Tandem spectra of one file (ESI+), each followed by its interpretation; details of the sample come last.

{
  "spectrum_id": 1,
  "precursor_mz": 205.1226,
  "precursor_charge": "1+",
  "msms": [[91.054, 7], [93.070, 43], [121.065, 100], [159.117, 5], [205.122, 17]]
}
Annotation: Composition C13H17O2+; not identified further. RT = 1.4 min.
Assigned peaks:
205.122 C13H17O2+ (precursor)
159.117 C12H15+ (CH2O2 lost)
121.065 C8H9O+ (C5H8O lost)
93.070 C7H9+ (C6H8O2 lost)
91.054 C7H7+ (C6H10O2 lost)

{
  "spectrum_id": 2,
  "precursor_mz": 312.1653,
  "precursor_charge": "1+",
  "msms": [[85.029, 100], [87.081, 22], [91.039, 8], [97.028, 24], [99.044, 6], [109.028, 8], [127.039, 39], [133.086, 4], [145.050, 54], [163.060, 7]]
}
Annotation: C12H26NO8+; most likely C12H22O8 as [M+NH4]+. No structure assigned. RT = 1.5 min.
Assigned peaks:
163.060 C6H11O5+ (C6H15NO3 lost)
145.050 C6H9O4+ (C6H17NO4 lost)
127.039 C6H7O3+ (C6H19NO5 lost)
109.028 C6H5O2+
99.044 C5H7O2+
97.028 C5H5O2+
91.039 C3H7O3+
87.081 C5H11O+
85.029 C4H5O2+

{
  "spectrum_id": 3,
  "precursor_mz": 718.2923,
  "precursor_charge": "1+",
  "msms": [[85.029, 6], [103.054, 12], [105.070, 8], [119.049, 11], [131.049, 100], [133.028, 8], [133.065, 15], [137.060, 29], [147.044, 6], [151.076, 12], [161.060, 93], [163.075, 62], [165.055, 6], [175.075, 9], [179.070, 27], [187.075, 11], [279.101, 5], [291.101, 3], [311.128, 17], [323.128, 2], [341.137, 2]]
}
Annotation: C32H48NO17+; most likely C32H44O17 as [M+NH4]+. No structure assigned. RT = 1.8 min.
Assigned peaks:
311.128 C19H19O4+
279.101 C18H15O3+
187.075 C12H11O2+
179.070 C10H11O3+
175.075 C11H11O2+
165.055 C9H9O3+
163.075 C10H11O2+
161.060 C10H9O2+
151.076 C9H11O2+
147.044 C9H7O2+
137.060 C8H9O2+
133.065 C9H9O+
133.028 C8H5O2+
131.049 C9H7O+
119.049 C8H7O+
105.070 C8H9+
103.054 C8H7+
85.029 C4H5O2+
Candidates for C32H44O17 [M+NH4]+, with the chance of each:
14% COc1cc(C=CCOC2OC(CO)C(O)C(O)C2O)ccc1OC(CO)C(O)c1ccc(OC2OC(CO)C(O)C(O)C2O)c(OC)c1
3% COc1cc(C=CCO)ccc1OC(CO)C(OC1OC(CO)C(O)C(O)C1O)c1ccc(OC2OC(CO)C(O)C(O)C2O)c(OC)c1 (in silico)
83% not listed

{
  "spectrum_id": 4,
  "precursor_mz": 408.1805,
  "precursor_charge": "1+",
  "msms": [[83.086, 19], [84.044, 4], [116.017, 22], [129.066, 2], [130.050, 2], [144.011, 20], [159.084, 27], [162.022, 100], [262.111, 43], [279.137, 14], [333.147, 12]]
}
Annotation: C16H30N3O7S+; most likely C16H29N3O7S as [M+H]+. No structure assigned. RT = 1.8 min.
Assigned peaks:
333.147 C14H25N2O5S+ (C2H5NO2 lost)
279.137 C11H23N2O4S+ (C5H7NO3 lost)
262.111 C11H20NO4S+ (C5H10N2O3 lost)
162.022 C5H8NO3S+
159.084 C8H15OS+
144.011 C5H6NO2S+
116.017 C4H6NOS+
84.044 C4H6NO+
83.086 C6H11+
Candidates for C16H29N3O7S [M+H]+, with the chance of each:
30% CCCC(CCO)SCC(NC(=O)CCC(N)C(=O)O)C(=O)NCC(=O)O
70% not listed

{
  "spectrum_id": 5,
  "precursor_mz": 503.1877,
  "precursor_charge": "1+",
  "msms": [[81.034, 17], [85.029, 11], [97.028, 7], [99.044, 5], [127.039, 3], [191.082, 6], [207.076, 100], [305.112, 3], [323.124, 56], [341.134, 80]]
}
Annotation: C21H31N2O12+; most likely C21H30N2O12 as [M+H]+. No structure assigned. RT = 1.7 min.
Assigned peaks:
341.134 C15H21N2O7+ (C6H10O5 lost)
323.124 C15H19N2O6+ (C6H12O6 lost)
207.076 C10H11N2O3+
191.082 C10H11N2O2+
99.044 C5H7O2+
97.028 C5H5O2+
85.029 C4H5O2+
81.034 C5H5O+

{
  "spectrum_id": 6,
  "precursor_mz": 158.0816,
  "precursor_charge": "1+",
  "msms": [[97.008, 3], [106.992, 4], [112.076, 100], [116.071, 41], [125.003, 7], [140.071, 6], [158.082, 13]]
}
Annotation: N-acetylproline, CC(=O)N1CCCC1C(=O)O; C7H11NO3, [M+H]+. No standard was run. RT = 0.6 min.
Assigned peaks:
158.082 C7H12NO3+ (precursor)
140.071 C7H10NO2+ (H2O lost)
116.071 C5H10NO2+ (C2H2O lost)
112.076 C6H10NO+ (CH2O2 lost)
Candidates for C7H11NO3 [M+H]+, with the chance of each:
92% N-acetylproline, CC(=O)N1CCCC1C(=O)O
8% not listed

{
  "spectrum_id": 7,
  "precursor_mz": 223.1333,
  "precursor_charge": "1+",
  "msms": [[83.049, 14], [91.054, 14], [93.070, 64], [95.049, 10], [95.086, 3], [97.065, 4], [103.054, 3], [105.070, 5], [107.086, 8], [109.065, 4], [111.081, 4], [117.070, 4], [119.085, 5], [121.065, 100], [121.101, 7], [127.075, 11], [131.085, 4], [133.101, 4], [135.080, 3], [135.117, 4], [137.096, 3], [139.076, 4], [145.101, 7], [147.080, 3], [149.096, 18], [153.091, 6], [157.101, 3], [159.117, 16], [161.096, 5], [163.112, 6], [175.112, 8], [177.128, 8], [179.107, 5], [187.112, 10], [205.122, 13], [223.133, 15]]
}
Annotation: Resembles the [M+H-H2O]+ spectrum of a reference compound (CC(=O)CCCCC(=O)CCCCC(=O)O, m/z 211.1329); the precursor differs by +C. Ion formula C13H19O3+. The link is tentative. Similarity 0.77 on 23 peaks. RT = 1.4 min.
Assigned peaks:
223.133 C13H19O3+ (precursor)
205.122 C13H17O2+ (H2O lost)
187.112 C13H15O+ (2 H2O lost)
177.128 C12H17O+ (CH2O2 lost)
175.112 C12H15O+ (CH4O2 lost)
163.112 C11H15O+ (C2H4O2 lost)
159.117 C12H15+ (CH2O2 + H2O lost)
157.101 C12H13+ (CH6O3 lost)
153.091 C9H13O2+ (C4H6O lost)
147.080 C10H11O+ (C3H8O2 lost)
145.101 C11H13+ (C2H6O3 lost)
139.076 C8H11O2+ (C5H8O lost)
135.080 C9H11O+ (C4H8O2 lost)
133.101 C10H13+ (C3H6O3 lost)
131.085 C10H11+ (C3H8O3 lost)
127.075 C7H11O2+ (C6H8O lost)
121.101 C9H13+ (C4H6O3 lost)
121.065 C8H9O+ (C5H10O2 lost)
119.085 C9H11+ (C4H8O3 lost)
117.070 C9H9+ (C4H10O3 lost)
111.081 C7H11O+ (C6H8O2 lost)
109.065 C7H9O+ (C6H10O2 lost)
107.086 C8H11+ (C5H8O3 lost)
105.070 C8H9+ (C5H10O3 lost)
103.054 C8H7+ (C5H12O3 lost)
97.065 C6H9O+ (C7H10O2 lost)
95.086 C7H11+ (C6H8O3 lost)
95.049 C6H7O+ (C7H12O2 lost)
93.070 C7H9+ (C6H10O3 lost)
91.054 C7H7+ (C6H12O3 lost)
83.049 C5H7O+ (C8H12O2 lost)

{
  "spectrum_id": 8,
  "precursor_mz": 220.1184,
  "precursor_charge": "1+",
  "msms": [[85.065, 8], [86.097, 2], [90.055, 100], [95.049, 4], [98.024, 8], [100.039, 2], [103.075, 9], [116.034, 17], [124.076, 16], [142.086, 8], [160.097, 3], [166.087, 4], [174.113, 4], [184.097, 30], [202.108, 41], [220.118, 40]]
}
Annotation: pantothenic acid, C9H17NO5, [M+H]+, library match (level 2). SMILES CC(C)(CO)C(O)C(=O)NCCC(=O)O. RT = 0.5 min.
Assigned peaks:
220.118 C9H18NO5+ (precursor)
202.108 C9H16NO4+ (H2O lost)
184.097 C9H14NO3+ (2 H2O lost)
174.113 C8H16NO3+ (CH2O2 lost)
166.087 C9H12NO2+ (3 H2O lost)
160.097 C7H14NO3+ (piece *CNC(=O)C(O)C(C)(C)CO)
142.086 C7H12NO2+ (C2H6O3 lost)
124.076 C7H10NO+ (C2H8O4 lost)
116.034 C4H6NO3+ (piece *C(=O)NCCC(=O)O)
103.075 C5H11O2+ (piece *C(O)C(C)(C)CO)
100.039 C4H6NO2+ (C5H12O3 lost)
98.024 C4H4NO2+ (C5H14O3 lost)
95.049 C6H7O+ (C3H11NO4 lost)
90.055 C3H8NO2+ (C6H10O3 lost)
86.097 C5H12N+ (C4H6O5 lost)
85.065 C5H9O+ (C4H9NO4 lost)

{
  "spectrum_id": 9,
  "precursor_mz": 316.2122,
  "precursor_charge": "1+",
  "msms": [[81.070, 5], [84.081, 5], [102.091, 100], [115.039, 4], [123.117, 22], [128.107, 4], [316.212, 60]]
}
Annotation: C16H30NO5+; most likely C16H29NO5 as [M+H]+. No structure assigned. Likely class: Fatty Acyls. RT = 1.8 min.
Assigned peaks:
316.212 C16H30NO5+ (precursor)
128.107 C7H14NO+ (C9H16O4 lost)
123.117 C9H15+ (C7H15NO5 lost)
115.039 C5H7O3+
102.091 C5H12NO+
84.081 C5H10N+
81.070 C6H9+
Candidates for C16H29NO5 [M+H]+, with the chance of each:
11% COC(=O)CCC(=O)OCCN1C(C)(C)CC(O)CC1(C)C
3% CC1(C)CC(OC(=O)CCCC(=O)O)CC(C)(C)N1CCO (in silico)
3% COC(=O)CCC(=O)OC1CC(C)(C)N(CCO)C(C)(C)C1 (in silico)
83% not listed

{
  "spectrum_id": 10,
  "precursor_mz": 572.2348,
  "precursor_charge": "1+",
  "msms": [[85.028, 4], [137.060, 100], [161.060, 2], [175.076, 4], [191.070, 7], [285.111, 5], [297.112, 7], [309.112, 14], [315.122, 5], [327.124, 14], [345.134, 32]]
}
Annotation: C26H38NO13+; most likely C26H34O13 as [M+NH4]+. No structure assigned. RT = 1.6 min.
Assigned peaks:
345.134 C19H21O6+
315.122 C18H19O5+
309.112 C19H17O4+
297.112 C18H17O4+
191.070 C11H11O3+
137.060 C8H9O2+
85.028 C4H5O2+
Candidates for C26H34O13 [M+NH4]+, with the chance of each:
6% COc1cc(C2OCC(O)(Cc3ccc(OC4OC(CO)C(O)C(O)C4O)c(OC)c3)C2(O)CO)ccc1O
4% COc1cc(CC2(O)COC(c3ccc(OC4OC(CO)C(O)C(O)C4O)c(OC)c3)C2(O)CO)ccc1O
90% not listed

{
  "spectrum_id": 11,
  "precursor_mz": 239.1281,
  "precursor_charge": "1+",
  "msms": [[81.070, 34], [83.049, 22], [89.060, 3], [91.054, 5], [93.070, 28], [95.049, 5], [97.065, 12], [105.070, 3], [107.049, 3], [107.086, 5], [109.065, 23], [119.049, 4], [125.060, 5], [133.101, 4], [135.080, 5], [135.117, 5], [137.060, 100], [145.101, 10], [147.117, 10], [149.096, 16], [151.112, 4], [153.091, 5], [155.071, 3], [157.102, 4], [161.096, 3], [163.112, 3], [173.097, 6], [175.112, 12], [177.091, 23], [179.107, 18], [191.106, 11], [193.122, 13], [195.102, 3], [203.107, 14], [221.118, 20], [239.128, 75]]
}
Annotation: Composition C13H19O4+; not identified further. RT = 1.7 min.
Assigned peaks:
239.128 C13H19O4+ (precursor)
221.118 C13H17O3+ (H2O lost)
203.107 C13H15O2+ (2 H2O lost)
193.122 C12H17O2+ (CH2O2 lost)
191.106 C12H15O2+ (CH4O2 lost)
179.107 C11H15O2+ (C2H4O2 lost)
177.091 C11H13O2+ (C2H6O2 lost)
175.112 C12H15O+ (CH2O2 + H2O lost)
173.097 C12H13O+ (CH6O3 lost)
153.091 C9H13O2+ (C4H6O2 lost)
151.112 C10H15O+ (C3H4O3 lost)
149.096 C10H13O+ (C3H6O3 lost)
147.117 C11H15+ (C2H4O4 lost)
145.101 C11H13+ (C2H6O4 lost)
137.060 C8H9O2+ (C5H10O2 lost)
135.117 C10H15+ (C3H4O4 lost)
135.080 C9H11O+ (C4H8O3 lost)
133.101 C10H13+ (C3H6O4 lost)
125.060 C7H9O2+ (C6H10O2 lost)
119.049 C8H7O+ (C5H12O3 lost)
109.065 C7H9O+ (C6H10O3 lost)
107.086 C8H11+ (C5H8O4 lost)
97.065 C6H9O+ (C7H10O3 lost)
95.049 C6H7O+ (C7H12O3 lost)
93.070 C7H9+ (C6H10O4 lost)
91.054 C7H7+ (C6H12O4 lost)
83.049 C5H7O+ (C8H12O3 lost)
81.070 C6H9+ (C7H10O4 lost)

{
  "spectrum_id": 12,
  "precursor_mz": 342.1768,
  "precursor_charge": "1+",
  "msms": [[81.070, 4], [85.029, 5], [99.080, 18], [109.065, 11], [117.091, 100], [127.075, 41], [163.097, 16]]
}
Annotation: C13H28NO9+; most likely C13H24O9 as [M+NH4]+. No structure assigned. RT = 1.6 min.
Assigned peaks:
163.097 C7H15O4+ (C6H13NO5 lost)
127.075 C7H11O2+
117.091 C6H13O2+
109.065 C7H9O+
99.080 C6H11O+
85.029 C4H5O2+

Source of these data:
Sample origin: Cucumis melo
MS platform: Q Exactive
Material: leaf 2
Treatment: uninoculated control
Project: bacterized plants
Keywords: Bacterized plants
Repository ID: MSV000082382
